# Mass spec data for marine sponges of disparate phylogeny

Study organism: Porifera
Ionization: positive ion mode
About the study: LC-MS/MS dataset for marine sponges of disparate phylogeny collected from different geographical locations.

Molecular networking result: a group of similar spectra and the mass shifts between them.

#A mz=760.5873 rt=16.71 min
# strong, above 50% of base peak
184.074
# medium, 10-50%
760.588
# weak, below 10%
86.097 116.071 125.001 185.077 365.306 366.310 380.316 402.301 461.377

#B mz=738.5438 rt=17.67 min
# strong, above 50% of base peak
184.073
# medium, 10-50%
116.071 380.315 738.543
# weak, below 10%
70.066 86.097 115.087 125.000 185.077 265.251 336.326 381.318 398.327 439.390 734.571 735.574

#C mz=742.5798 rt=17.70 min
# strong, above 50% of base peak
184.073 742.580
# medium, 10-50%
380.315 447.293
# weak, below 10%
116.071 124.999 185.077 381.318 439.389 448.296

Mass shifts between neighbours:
C vs B: delta m/z 4.036, +H4
A vs B: delta m/z 22.044, +H6O

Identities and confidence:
B: Assigned ions: 380.315 C23H42NO3+, 184.073 C5H15NO4P+. Lipid: PC O-34:5 (C42H76NO7P, [M+H]+).
C: Fragments: 380.315 C23H42NO3+, 184.073 C5H15NO4P+, 116.071 C5H10NO2+. ether phosphatidylcholine; PC O-34:3; C42H80NO7P; [M+H]+.
A: Assigned ions: 402.301 C25H40NO3+, 184.074 C5H15NO4P+. Level 3: PC 34:1 | C42H82NO8P | [M+H]+.
